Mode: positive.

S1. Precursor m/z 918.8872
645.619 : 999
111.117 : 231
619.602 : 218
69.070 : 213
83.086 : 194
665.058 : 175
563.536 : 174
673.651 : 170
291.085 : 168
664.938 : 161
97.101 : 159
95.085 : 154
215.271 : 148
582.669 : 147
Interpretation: Tentative composition C59H116NO5+.
Peaks:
673.651 C45H85O3+
645.619 C43H81O3+
619.602 C41H79O3+
111.117 C8H15+
97.101 C7H13+
95.085 C7H11+
83.086 C6H11+
69.070 C5H9+

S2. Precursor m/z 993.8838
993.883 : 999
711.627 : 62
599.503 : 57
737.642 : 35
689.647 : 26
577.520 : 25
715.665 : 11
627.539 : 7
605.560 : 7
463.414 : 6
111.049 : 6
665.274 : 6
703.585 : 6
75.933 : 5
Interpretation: Tentative composition C63H118NaO6+.
Peaks:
993.883 precursor
737.642 C47H86NaO4+
689.647 C45H85O4+

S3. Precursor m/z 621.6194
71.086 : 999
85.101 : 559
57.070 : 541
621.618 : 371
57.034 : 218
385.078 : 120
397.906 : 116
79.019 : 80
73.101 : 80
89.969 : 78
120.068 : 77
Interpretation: Precursor ion composition C41H81O3+; no structure assigned.
Peaks:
621.618 precursor
85.101 C6H13+
79.019 C5H3O+
73.101 C5H13+
71.086 C5H11+
57.070 C4H9+
57.034 C3H5O+

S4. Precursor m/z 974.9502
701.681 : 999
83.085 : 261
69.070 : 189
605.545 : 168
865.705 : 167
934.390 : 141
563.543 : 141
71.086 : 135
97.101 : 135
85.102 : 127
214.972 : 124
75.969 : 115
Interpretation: Tentative composition C63H124NO5+.
Peaks:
701.681 C47H89O3+
563.543 C37H71O3+
97.101 C7H13+
85.102 C6H13+
83.085 C6H11+
71.086 C5H11+
69.070 C5H9+

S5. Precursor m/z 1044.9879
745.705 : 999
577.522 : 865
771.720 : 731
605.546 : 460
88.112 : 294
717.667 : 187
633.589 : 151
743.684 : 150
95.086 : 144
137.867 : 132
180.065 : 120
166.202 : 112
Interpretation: The ion is best explained as C67H130NO6+.
Peaks:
771.720 C51H95O4+
745.705 C49H93O4+
717.667 C46H87NO4+•
577.522 C37H69O4+
180.065 C9H10NO3+
95.086 C7H11+
88.112 C5H14N+

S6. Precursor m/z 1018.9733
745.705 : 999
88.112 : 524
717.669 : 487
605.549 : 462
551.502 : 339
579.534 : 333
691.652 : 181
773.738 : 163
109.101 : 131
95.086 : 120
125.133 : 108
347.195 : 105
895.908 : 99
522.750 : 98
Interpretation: Ion formula C65H128NO6+; adduct and structure open. (p = 0.92).
Peaks:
895.908 C58H119O5+
773.738 C51H97O4+
745.705 C49H93O4+
605.549 C39H73O4+
579.534 C37H71O4+
125.133 C9H17+
109.101 C8H13+
95.086 C7H11+

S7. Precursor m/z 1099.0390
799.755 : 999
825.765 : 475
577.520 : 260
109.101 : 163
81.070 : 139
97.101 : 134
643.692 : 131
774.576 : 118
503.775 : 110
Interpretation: Likely formula C71H132O6 ([M+NH4]+, ion C71H136NO6+). Likely class: Glycerolipids. (p = 0.91).
Peaks:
799.755 C53H99O4+
109.101 C8H13+
97.101 C7H13+
81.070 C6H9+

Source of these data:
Organism or sample type: Homo sapiens
Acquired on: Thermo Q Exactive Orbitrap
Extract: butanol-methanol 1:1
Material: prostate cancer cells
Genotype: wild type control
Strain: 22Rv1
Run details: condition: 22rv1_CTL; chromatography: Reversed phase; Acquity CSH C18 (100 x 2.1mm, 1.7um)
Study: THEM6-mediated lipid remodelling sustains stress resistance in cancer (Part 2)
